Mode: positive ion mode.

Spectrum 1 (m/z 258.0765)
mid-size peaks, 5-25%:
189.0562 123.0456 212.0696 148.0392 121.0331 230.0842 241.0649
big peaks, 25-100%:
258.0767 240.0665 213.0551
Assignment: Ion formula probably C14H12NO4+. Eluted at 196 s.
Assigned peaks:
- 258.0767: C14H12NO4+ (precursor)
- 240.0665: C14H10NO3+ (loss of H2O)
- 230.0842: C13H12NO3+ (loss of CO)
- 213.0551: C13H9O3+ (loss of CH3NO)
- 189.0562: C11H9O3+ (loss of C3H3NO)
- 148.0392: C8H6NO2+
- 123.0456: C7H7O2+
Structure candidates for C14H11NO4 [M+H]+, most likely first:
- 4-(6-hydroxy-1,2-benzoxazol-3-yl)-6-methylbenzene-1,3-diol, Cc1cc(-c2noc3cc(O)ccc23)c(O)cc1O: 19%
- Griffithazanone A, CC1C2=C(NC(=O)C1O)C(=O)c1ccccc1C2=O: 4%
- other: 77%

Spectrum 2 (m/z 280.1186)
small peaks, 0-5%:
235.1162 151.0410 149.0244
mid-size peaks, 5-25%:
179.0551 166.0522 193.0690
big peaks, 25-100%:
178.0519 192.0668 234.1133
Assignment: Likely formula C14H17NO5 ([M+H]+, ion C14H18NO5+). Class: Carboxylic acids and derivatives. Eluted at 212 s.
Assigned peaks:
- 234.1133: C13H16NO3+ (loss of CH2O2)
- 192.0668: C10H10NO3+ (loss of C4H8O2)
- 178.0519: C9H8NO3+
Structure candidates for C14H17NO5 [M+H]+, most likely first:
- CC(C)CC(C(=O)O)N1Cc2c(O)cc(O)cc2C1=O (in silico): 22%
- other: 78%

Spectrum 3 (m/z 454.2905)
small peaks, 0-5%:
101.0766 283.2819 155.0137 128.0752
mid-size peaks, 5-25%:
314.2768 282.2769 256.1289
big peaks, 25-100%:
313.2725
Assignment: [M+H]+ of LPE 16:0, C21H44NO7P (rule-based lipid annotation). Eluted at 358 s.

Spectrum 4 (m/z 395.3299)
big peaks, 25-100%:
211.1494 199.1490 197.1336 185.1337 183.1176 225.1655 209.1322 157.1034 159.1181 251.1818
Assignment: The ion is C28H43O+. Eluted at 473 s.
Assigned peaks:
- 251.1818: C19H23+
- 225.1655: C17H21+
- 211.1494: C16H19+
- 209.1322: C16H17+
- 199.1490: C15H19+
- 197.1336: C15H17+
- 185.1337: C14H17+
- 183.1176: C14H15+
- 159.1181: C12H15+

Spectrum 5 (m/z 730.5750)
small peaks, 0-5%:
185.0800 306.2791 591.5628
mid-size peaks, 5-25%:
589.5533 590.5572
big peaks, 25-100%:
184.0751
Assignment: The ion is C41H81NO7P+. Eluted at 492 s.
Assigned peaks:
- 590.5572: C38H72NO3+
- 306.2791: C20H36NO+
- 184.0751: C5H15NO4P+

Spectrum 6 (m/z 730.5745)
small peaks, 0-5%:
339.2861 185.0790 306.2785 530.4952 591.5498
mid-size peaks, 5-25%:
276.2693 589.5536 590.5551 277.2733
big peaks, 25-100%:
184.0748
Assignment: The ion is C41H81NO7P+. Class: Glycerophospholipids. Eluted at 527 s.
Assigned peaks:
- 590.5551: C38H72NO3+
- 276.2693: C19H34N+
- 184.0748: C5H15NO4P+

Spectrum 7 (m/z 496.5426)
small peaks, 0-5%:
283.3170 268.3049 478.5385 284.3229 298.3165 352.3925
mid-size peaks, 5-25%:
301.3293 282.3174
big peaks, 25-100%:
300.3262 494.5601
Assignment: The ion is C33H70NO+. Eluted at 652 s.
Assigned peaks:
- 300.3262: C19H42NO+
- 282.3174: C19H40N+

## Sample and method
Organism or sample type: Trachymyrmex septentrionalis fungus garden with Trichoderma
Mass spectrometer: impact
Sample: material: fungus garden; treatment: Trichoderma sp. JKS1921; extract: dichloromethane-methanol 2:1
Title: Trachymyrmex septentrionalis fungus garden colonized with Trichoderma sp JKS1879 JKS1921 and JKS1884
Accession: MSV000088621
